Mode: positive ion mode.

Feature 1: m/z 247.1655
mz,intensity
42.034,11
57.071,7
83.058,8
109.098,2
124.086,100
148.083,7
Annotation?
Ion formula C12H19N6+; adduct and structure open. Estimated probability 0.94.
Annotated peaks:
- 42.034: C2H4N+
- 57.071: C4H9+
- 124.086: C6H10N3+

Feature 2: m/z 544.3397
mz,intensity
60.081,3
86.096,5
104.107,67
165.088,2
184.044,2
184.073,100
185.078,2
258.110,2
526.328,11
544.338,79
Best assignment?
Ion formula C26H52NNaO7P+; adduct and structure open. Likely class: Glycerophospholipids. Another ion of the same compound would help confirm this. Estimated probability 0.97.
Annotated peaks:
- 86.096: C5H12N+
- 104.107: C5H14NO+
- 526.328: C26H50NNaO6P+ loss of H2O
- 544.338: C26H52NNaO7P+ (precursor)

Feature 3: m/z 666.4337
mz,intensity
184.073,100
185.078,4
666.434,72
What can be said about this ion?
Ion formula C33H65NO10P+; adduct and structure open. Likely class: Glycerophospholipids. Estimated probability 0.96.
Annotated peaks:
- 184.073: C5H15NO4P+
- 666.434: C33H65NO10P+ (precursor)

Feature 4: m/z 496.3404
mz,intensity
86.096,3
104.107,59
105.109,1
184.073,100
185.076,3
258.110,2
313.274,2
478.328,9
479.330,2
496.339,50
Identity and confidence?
C24H51NO7P, seen as [M]+: LPC 16:0. (lysophosphatidylcholine).
Annotated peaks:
- 86.096: C5H12N+
- 104.107: C5H14NO+
- 184.073: C5H15NO4P+
- 313.274: C19H37O3+
- 478.328: C24H49NO6P+ loss of H2O
- 496.339: C24H51NO7P+ (precursor)

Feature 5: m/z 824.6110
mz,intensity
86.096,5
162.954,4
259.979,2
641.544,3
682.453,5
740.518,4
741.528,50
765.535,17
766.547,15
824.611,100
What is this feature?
Likely formula C45H88NO8P ([M+Na]+, ion C45H88NNaO8P+). Likely class: Glycerophospholipids. Estimated probability 0.91.
Annotated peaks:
- 86.096: C5H12N+
- 740.518: C39H76NNaO8P+ loss of C6H12
- 765.535: C42H79NaO8P+ loss of C3H9N
- 824.611: C45H88NNaO8P+ (precursor)

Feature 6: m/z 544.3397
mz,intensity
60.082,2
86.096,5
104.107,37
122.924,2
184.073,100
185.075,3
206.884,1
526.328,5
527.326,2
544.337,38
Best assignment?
Ion formula C26H52NNaO7P+; adduct and structure open. Likely class: Glycerophospholipids. Another ion of the same compound would help confirm this. Estimated probability 0.92.
Annotated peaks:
- 86.096: C5H12N+
- 104.107: C5H14NO+
- 526.328: C26H50NNaO6P+ loss of H2O
- 544.337: C26H52NNaO7P+ (precursor)

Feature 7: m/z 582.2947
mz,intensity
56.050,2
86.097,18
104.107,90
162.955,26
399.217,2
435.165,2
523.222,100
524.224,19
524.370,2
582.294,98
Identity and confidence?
Ion formula C26H51KNNaO7P+; adduct and structure open. Another ion of the same compound would help confirm this. Estimated probability 0.91.
Annotated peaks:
- 86.097: C5H12N+
- 104.107: C5H14NO+
- 523.222: C23H42KNaO7P+ loss of C3H9N
- 582.294: C26H51KNNaO7P+ (precursor)

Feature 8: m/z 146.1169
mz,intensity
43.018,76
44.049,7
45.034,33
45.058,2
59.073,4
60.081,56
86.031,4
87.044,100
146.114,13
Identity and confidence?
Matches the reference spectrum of Deoxycarnitine. Formula C7H16NO2, ion [M]+, structure C[N+](C)(C)CCCC(=O)O. No standard was run, so an isomer is possible. Belongs to Lipids and lipid-like molecules / Fatty Acyls.
Annotated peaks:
- 43.018: C2H3O+
- 44.049: C2H6N+
- 45.034: C2H5O+
- 60.081: C3H10N+ protonated trimethylamine
- 87.044: C4H7O2+ (*CCCC(=O)O)

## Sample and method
Source: Homo sapiens
MS platform: 6545 Q-TOF LC/MS
Project: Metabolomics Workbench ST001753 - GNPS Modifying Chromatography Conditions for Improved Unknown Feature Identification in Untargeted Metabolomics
Tags: GNPS
